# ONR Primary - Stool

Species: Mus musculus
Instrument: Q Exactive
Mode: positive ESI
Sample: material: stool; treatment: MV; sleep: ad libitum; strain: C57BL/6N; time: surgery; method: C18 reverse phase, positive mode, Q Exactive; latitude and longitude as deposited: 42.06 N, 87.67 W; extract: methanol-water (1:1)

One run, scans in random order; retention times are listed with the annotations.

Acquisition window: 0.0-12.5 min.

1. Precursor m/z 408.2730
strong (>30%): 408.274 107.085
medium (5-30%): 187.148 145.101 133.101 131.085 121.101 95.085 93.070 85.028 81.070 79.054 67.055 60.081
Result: Fragments are those of a acylcarnitine. Mass fits CAR 16:4;O, C23H37NO5, as [M+H]+. Retention 5.0 min.

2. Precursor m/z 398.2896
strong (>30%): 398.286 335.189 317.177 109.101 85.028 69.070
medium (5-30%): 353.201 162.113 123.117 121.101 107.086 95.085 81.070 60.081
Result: [M+H]+ of CAR 15:2;O, C22H39NO5 (rule-based lipid annotation). Retention 4.8 min.

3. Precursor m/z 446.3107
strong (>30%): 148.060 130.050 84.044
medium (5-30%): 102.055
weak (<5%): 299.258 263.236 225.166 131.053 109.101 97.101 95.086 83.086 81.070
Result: C23H44NO7+; most likely C23H43NO7 as [M+H]+. No structure assigned. Retention 4.9 min.
Structure candidates for C23H43NO7 [M+H]+, most likely first: CCCCCCCCC(O)C(O)CCCCCCCC(=O)NC(CCC(=O)O)C(=O)O (in silico): 0.06; O=C(O)CCC(NC(=O)CC(O)CCCCCCCCCCCCCCCO)C(=O)O (in silico): 0.05; CCCCCC(OC(=O)CCC(N)C(=O)O)C(O)CCCCCCCCCCC(=O)O: 0.05; other: 0.84

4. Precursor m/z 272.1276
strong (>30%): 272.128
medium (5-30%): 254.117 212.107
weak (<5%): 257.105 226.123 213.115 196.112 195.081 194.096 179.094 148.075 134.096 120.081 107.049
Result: C16H18NO3+; most likely C16H17NO3 as [M+H]+. No structure assigned. Retention 4.5 min.

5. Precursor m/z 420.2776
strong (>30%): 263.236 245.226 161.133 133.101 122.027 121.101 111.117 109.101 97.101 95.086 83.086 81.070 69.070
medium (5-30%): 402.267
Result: C21H42NO5S+; most likely C21H41NO5S as [M+H]+. No structure assigned. Retention 4.8 min.

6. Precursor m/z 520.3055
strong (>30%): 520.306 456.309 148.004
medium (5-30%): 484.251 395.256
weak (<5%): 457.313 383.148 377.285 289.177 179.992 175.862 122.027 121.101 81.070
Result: C27H47NNaO5S+; most likely C27H47NO5S as [M+Na]+. No structure assigned. Retention 4.4 min.
Structure candidates for C27H47NO5S [M+Na]+, most likely first: CC(CCC(=O)NCCS(=O)(=O)O)C1CCC2C1(C)CCC1C3(C)CCCCC3CC(O)C12C: 0.10; COC1CCC2(C)C(CCC3C2CCC2(C)C(C(C)CCC(=O)NCCS(=O)(=O)O)CCC32)C1 (in silico): 0.07; CC1CCC2(C)C(C1)CC(O)C1C2CCC2(C)C(C(C)CCC(=O)NCCS(=O)(=O)O)CCC12: 0.05; CC(CCCC(=O)NCCS(=O)(=O)O)C1CCC2C3CCC4CC(O)CCC4(C)C3CCC12C (in silico): 0.04; CC(CCC(=O)NCCS(=O)(=O)O)C1CCC2C3CC(C)C4CC(O)CCC4(C)C3CCC12C: 0.04; other: 0.70

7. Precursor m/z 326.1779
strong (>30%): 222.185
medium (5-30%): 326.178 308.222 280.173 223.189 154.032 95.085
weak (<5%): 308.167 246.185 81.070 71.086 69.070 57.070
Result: The ion is C17H28NO3S+. Retention 4.8 min.

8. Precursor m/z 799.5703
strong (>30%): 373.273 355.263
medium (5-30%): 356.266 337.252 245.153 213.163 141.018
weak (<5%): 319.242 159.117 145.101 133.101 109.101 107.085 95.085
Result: The ion is C48H79O9+. This ion alone may not settle the call. Retention 5.0 min.

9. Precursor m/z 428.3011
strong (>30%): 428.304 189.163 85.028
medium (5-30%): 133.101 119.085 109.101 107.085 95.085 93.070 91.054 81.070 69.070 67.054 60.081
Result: acylcarnitine; CAR 16:2;O2; C23H41NO6; [M+H]+. Retention 4.5 min.

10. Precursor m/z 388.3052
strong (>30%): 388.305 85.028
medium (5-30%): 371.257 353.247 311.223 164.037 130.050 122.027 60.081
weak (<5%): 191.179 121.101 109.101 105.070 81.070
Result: CAR 14:0;O, C21H41NO5, [M+H]+; acylcarnitine by its class-specific fragments. Retention 4.8 min.

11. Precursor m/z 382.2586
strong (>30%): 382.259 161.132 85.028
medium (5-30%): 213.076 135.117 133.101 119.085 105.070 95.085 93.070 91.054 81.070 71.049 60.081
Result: Lipid: CAR 14:3;O (C21H35NO5, [M+H]+). Retention 4.5 min.

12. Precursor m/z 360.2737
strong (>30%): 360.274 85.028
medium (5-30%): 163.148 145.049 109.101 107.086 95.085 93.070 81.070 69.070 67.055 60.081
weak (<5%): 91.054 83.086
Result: Fragments are those of a acylcarnitine. Mass fits CAR 12:0;O, C19H37NO5, as [M+H]+. Retention 4.7 min.

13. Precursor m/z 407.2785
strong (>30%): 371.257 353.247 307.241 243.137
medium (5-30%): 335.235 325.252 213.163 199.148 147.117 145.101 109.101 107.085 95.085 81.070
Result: C24H38O5, seen as [M+H]+. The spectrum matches 3-alpha-7-beta-12-keto, C1C(O)C2C(CC(=O)C3(C)C(C(C)CCC(=O)O)CCC23)C2(C)CCC(O)CC12 (MSI level 2). Retention 4.6 min.

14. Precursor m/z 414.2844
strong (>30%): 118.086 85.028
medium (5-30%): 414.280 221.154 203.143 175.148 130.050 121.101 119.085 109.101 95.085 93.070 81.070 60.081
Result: acylcarnitine; CAR 15:2;O2; C22H39NO6; [M+H]+. Retention 4.8 min.

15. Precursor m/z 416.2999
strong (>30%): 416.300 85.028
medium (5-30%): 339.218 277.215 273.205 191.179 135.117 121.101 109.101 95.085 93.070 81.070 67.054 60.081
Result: CAR 15:1;O2, C22H41NO6, [M+H]+; acylcarnitine by its class-specific fragments. Retention 4.7 min.

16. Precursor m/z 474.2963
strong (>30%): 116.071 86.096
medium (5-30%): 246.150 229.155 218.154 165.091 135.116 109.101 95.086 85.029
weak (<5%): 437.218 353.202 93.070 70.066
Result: C26H40N3O5+; most likely C26H39N3O5 as [M+H]+. No structure assigned. Retention 4.9 min.

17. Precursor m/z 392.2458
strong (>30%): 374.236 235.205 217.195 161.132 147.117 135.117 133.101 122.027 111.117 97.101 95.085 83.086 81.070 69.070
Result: Ion C19H38NO5S+; neutral C19H37NO5S, RDBE 2; structure open. Retention 4.5 min.

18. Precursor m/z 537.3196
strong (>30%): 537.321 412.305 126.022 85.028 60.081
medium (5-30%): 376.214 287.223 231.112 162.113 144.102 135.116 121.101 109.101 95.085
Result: C25H49N2O8S+; most likely C25H48N2O8S as [M+H]+. No structure assigned. Class: Fatty Acyls. Retention 4.3 min.
Structure candidates for C25H48N2O8S [M+H]+, most likely first: C[N+](C)(C)CC(CC(=O)[O-])OC(=O)CCCCCCCCCCCCCCC(=O)NCCS(=O)(=O)O (in silico): 0.21; other: 0.79

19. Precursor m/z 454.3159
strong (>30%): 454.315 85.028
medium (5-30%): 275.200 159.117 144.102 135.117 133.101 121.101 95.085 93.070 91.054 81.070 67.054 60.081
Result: Lipid: CAR 18:3;O2 (C25H43NO6, [M+H]+). The places of the oxygens and of any double bond are not determined. Retention 5.0 min.

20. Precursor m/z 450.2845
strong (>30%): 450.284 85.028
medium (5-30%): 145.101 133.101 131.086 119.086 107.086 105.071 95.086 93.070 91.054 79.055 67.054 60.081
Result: The ion is C25H40NO6+. Class: Fatty Acyls. Retention 4.7 min.

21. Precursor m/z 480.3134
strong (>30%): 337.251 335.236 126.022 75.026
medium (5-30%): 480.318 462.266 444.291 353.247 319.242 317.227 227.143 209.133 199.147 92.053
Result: C27H46NO4S+; most likely C27H45NO4S as [M+H]+. No structure assigned. Class: Steroids and steroid derivatives. Retention 4.8 min.
Structure candidates for C27H45NO4S [M+H]+, most likely first: CSCCNC(=O)CCC(C)C1CCC2C3C(O)CC4CC(O)CCC4(C)C3CC(=O)C12C (in silico): 0.14; other: 0.86

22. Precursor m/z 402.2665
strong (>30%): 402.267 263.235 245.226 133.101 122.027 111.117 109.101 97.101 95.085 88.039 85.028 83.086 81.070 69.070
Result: C21H40NO4S+; most likely C21H39NO4S as [M+H]+. No structure assigned. Retention 5.0 min.
Structure candidates for C21H39NO4S [M+H]+, most likely first: 4-(2-amino-2-carboxyethyl)sulfanyloctadec-5-enoic acid, CCCCCCCCCCCCC=CC(CCC(=O)O)SCC(N)C(=O)O: 0.34; CCCCCCCCC=CCCCCCC(CC(=O)O)SCC(N)C(=O)O (in silico): 0.04; other: 0.62

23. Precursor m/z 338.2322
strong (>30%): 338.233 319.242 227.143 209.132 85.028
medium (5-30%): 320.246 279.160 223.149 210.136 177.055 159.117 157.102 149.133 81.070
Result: Level 3: CAR 12:3 | C19H31NO4 | [M+H]+. Retention 4.3 min.

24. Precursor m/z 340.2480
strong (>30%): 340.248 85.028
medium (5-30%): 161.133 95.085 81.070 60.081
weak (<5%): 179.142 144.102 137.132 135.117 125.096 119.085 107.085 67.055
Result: Level 3: CAR 12:2 | C19H33NO4 | [M+H]+. Retention 4.7 min.

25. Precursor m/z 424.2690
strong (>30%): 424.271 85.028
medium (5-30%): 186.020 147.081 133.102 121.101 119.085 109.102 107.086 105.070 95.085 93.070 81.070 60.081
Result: Level 3: CAR 16:4;O2 | C23H37NO6 | [M+H]+. Only the carbons, unsaturation and extra oxygens of the chain are known. Retention 4.3 min.

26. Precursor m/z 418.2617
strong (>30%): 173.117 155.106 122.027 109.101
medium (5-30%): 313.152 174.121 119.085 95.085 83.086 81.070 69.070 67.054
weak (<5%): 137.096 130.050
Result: C21H40NO5S+; most likely C21H39NO5S as [M+H]+. No structure assigned. Retention 4.5 min.
